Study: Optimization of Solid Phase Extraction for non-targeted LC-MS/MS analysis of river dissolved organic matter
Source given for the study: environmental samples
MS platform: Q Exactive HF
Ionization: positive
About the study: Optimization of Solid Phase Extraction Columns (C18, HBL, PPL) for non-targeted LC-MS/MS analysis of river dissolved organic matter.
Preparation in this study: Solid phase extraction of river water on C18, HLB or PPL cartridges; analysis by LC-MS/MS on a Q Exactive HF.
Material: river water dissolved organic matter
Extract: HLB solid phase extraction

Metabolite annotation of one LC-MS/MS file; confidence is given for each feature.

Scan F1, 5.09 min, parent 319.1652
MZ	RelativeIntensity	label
69.034	2
81.070	2
106.065	3
107.086	3
119.086	2
121.101	2
124.076	6	C7H10NO+
126.092	2
132.081	3
134.060	5	C8H8NO+
135.068	4
136.076	3
148.076	100	C9H10NO+
149.084	4
150.092	2
166.086	87	C9H12NO2+
171.116	3
176.070	6	C10H10NO2+
194.081	59	C10H12NO3+
217.122	2
219.146	4
231.151	5
255.138	3
259.144	4
273.159	12	C16H21N2O2+ loss of CH2O2
283.142	2
291.169	3
301.152	6
-> C17H23N2O4+; most likely C17H22N2O4 as [M+H]+. No structure assigned.

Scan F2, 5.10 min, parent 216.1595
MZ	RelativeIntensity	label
55.019	41	C3H3O+
55.055	15	C4H7+
57.071	30	C4H9+
69.071	100	C5H9+
73.029	50	C3H5O2+
74.061	3
84.081	5	C5H10N+
88.040	7	C3H6NO2+
96.081	4	C6H10N+
100.040	28	C4H6NO2+
106.050	6	C3H8NO3+
108.045	10	C6H6NO+
111.117	10	C8H15+
118.050	6	C4H8NO3+ loss of C7H14
126.128	4	C8H16N+ loss of C3H6O3
135.032	3
136.040	75
138.128	6	C9H16N+ loss of C2H6O3
142.087	3
144.138	38	C8H18NO+ loss of C3H4O2
156.102	12	C8H14NO2+ loss of C3H8O
156.139	24	C9H18NO+ loss of C2H4O2
166.020	6
198.129	3
198.149	52	C11H20NO2+ loss of H2O
199.045	8
199.157	3
216.160	89	C11H22NO3+ precursor
-> Ion formula C11H22NO3+; adduct and structure open.

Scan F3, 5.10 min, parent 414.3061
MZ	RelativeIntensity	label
55.055	1
57.034	3
59.050	40	C3H7O+
69.070	1
74.097	12
85.065	2
87.045	5	C4H7O2+
89.060	100	C4H9O2+
101.060	1
103.039	3
103.076	8	C5H11O2+
107.071	2
117.091	6	C6H13O2+
147.101	19	C7H15O3+
161.118	2
177.994	1
180.859	1
186.092	1
189.090	1
205.143	4
233.791	1
235.888	1
255.100	1
-> C19H44NO8+; most likely C19H40O8 as [M+NH4]+. No structure assigned. Likely class: Organooxygen compounds.
Ranked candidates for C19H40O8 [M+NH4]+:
- CC(CO)OCC(C)OCC(C)OCC(C)OCC(C)OCCOCCO (in silico), p=0.08
- CC(O)COC(C)COC(C)COC(C)COC(C)COCCOCCO (in silico), p=0.03
- something else, p=0.89

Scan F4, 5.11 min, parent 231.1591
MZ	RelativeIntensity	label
55.055	56	C4H7+
59.050	13	C3H7O+
67.055	12	C5H7+
69.070	20	C5H9+
81.070	23	C6H9+
83.086	50	C6H11+
89.060	23	C4H9O2+
97.102	100	C7H13+
99.044	23	C5H7O2+
107.086	32	C8H11+
119.086	12	C9H11+
125.096	93	C8H13O+
129.070	12	C10H9+
143.086	20	C11H11+ loss of CH12O4
143.106	19	C8H15O2+ loss of C4H8O2
145.101	14	C11H13+ loss of CH10O4
157.101	21
161.096	18	C11H13O+ loss of CH10O3
169.122	66	C10H17O2+ loss of C2H6O2
171.081	13
171.117	32
173.096	13
185.096	18
185.133	31
189.091	16
189.126	11
213.090	16
213.127	18
-> Ion formula C12H23O4+; adduct and structure open.

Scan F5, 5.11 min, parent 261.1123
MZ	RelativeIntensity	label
55.055	5	C4H7+
69.034	7	C4H5O+
83.086	4
105.070	4
111.081	4	C7H11O+
113.060	36	C6H9O2+
131.049	16	C9H7O+
131.086	4
135.081	4	C9H11O+
145.101	8	C11H13+
147.081	5	C10H11O+
155.107	37
159.044	4	C10H7O2+
159.081	5	C11H11O+
159.117	6	C12H15+
173.096	6	C12H13O+ loss of C3H4O3
173.133	5	C13H17+ loss of C2O4
187.039	4	C11H7O3+ loss of C4H10O
187.112	5	C13H15O+ loss of C2H2O3
189.055	100	C11H9O3+ loss of C4H8O
201.091	6	C13H13O2+ loss of C2H4O2
201.126	6
215.070	4
215.107	8	C14H15O2+ loss of CH2O2
215.142	7
243.102	9	C15H15O3+ loss of H2O
243.139	4
261.112	10	C15H17O4+ precursor
-> Ion formula C15H17O4+; adduct and structure open. Likely class: Coumarins and derivatives.

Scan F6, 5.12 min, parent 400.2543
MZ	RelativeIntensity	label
55.055	16	C4H7+
57.071	23	C4H9+
59.050	5	C3H7O+
71.013	6	C3H3O2+
73.029	12	C3H5O2+
73.065	9	C4H9O+
74.097	17	C4H12N+
83.086	8	C6H11+
87.045	4
88.040	5	C3H6NO2+
89.060	100	C4H9O2+
99.045	3
101.060	3
101.097	46	C6H13O+
107.071	7	C4H11O3+
109.065	7	C7H9O+
115.039	7	C5H7O3+
117.054	3
133.086	26	C6H13O3+
145.123	22	C8H17O2+
151.097	21	C6H15O4+
159.065	12	C7H11O4+
189.148	9	C10H21O3+
207.159	34	C10H23O4+
251.186	2
259.155	4
277.164	6
347.149	3
-> Ion formula C17H38NO9+; adduct and structure open. Another ion of the same compound would help confirm this.

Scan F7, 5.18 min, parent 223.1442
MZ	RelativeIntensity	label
55.055	7	C4H7+
69.070	1	C5H9+
70.066	2	C4H8N+
83.086	21	C6H11+
93.071	2	C7H9+
96.045	17	C5H6NO+
98.061	25	C5H8NO+
107.086	2	C8H11+
109.102	2	C8H13+
121.065	1	C8H9O+
121.102	2	C9H13+
122.060	2	C7H8NO+
123.081	2	C8H11O+
125.071	2	C6H9N2O+ loss of C6H10O
126.092	26	C7H12NO+ loss of C5H7NO
135.080	2	C9H11O+ loss of C3H8N2O
136.076	20	C8H10NO+ loss of C4H9NO
149.060	6	C9H9O2+ loss of C3H10N2
150.092	10	C9H12NO+ loss of C3H7NO
163.112	2	C11H15O+ loss of CH4N2O
177.091	2	C11H13O2+ loss of CH6N2
177.128	2
178.123	11	C11H16NO+ loss of CH3NO
205.063	2
205.086	2
205.137	3
206.118	2	C12H16NO2+ loss of NH3
223.144	100	C12H19N2O2+ precursor
-> Ion formula C12H19N2O2+; adduct and structure open.

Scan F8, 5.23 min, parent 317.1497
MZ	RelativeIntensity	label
81.070	7	C6H9+
95.086	8	C7H11+
107.086	7	C8H11+
119.086	8	C9H11+
136.076	19	C8H10NO+
145.101	9	C11H13+
148.076	86	C9H10NO+
157.101	8	C12H13+
166.086	86	C9H12NO2+
173.096	9	C12H13O+
174.091	9	C11H12NO+
176.071	8	C10H10NO2+
183.117	7	C14H15+
187.112	12	C13H15O+
194.081	100	C10H12NO3+
201.127	9	C14H17O+
211.111	8	C15H15O+
211.147	7	C16H19+
213.127	7	C15H17O+
225.127	8	C16H17O+ loss of CH4N2O3
229.141	8
243.138	7	C16H19O2+ loss of CH2N2O2
253.123	7
257.122	10
257.154	9
271.137	16
271.170	11
299.163	12
-> Ion formula C17H21N2O4+; adduct and structure open.

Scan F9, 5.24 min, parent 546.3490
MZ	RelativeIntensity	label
59.050	10	C3H7O+
74.097	11
87.045	11	C4H7O2+
89.060	15	C4H9O2+
103.039	100	C4H7O3+
103.076	3
117.091	2
119.070	3
131.071	3
133.086	7	C6H13O3+
147.065	6	C6H11O4+
201.028	2
405.232	3
485.219	2
526.883	3
-> C24H52NO12+; most likely C24H48O12 as [M+NH4]+. No structure assigned. Likely class: Carboxylic acids and derivatives.
Ranked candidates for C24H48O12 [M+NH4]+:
- CC(C)(C)OC(=O)COCCOCCOCCOCCOCCOCCOCCOCCOCCO, p=0.49
- something else, p=0.51

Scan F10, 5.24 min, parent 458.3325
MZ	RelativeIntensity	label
57.070	4
59.050	44	C3H7O+
74.097	41
87.044	5	C4H7O2+
89.060	80	C4H9O2+
103.076	9	C5H11O2+
112.072	4
114.907	3
117.092	8	C6H13O2+
133.086	100	C6H13O3+
251.187	4
406.279	4
-> Ion formula C21H48NO9+; adduct and structure open. Likely class: Organooxygen compounds.

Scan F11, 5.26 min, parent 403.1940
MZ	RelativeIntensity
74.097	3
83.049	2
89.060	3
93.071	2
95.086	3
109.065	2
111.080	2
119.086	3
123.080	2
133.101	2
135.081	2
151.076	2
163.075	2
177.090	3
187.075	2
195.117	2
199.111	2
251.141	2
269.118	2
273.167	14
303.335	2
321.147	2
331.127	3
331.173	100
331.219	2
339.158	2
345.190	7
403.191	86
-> Not annotated.

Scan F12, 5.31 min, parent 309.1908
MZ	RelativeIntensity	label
55.055	12	C4H7+
57.071	27	C4H9+
59.050	46	C3H7O+
69.034	1
73.066	5	C4H9O+
77.060	2
83.050	2
83.086	7	C6H11+
87.045	21	C4H7O2+
89.060	59	C4H9O2+
101.097	21	C6H13O+
103.039	100	C4H7O3+
103.076	46	C5H11O2+
107.071	2
107.086	1
109.065	1
117.091	2
121.086	6	C5H13O3+
125.060	2
126.091	2
131.070	4	C6H11O3+
133.086	9	C6H13O3+
135.117	1
145.122	7	C8H17O2+
147.065	4	C6H11O4+
147.102	3
203.107	2
245.117	2
-> C14H29O7+; most likely C14H28O7 as [M+H]+. No structure assigned.
Ranked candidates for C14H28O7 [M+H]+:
- 2-[2-[2-[2-(2-butoxyethoxy)ethoxy]ethoxy]ethoxy]acetic acid, CCCCOCCOCCOCCOCCOCC(=O)O, p=0.41
- something else, p=0.59
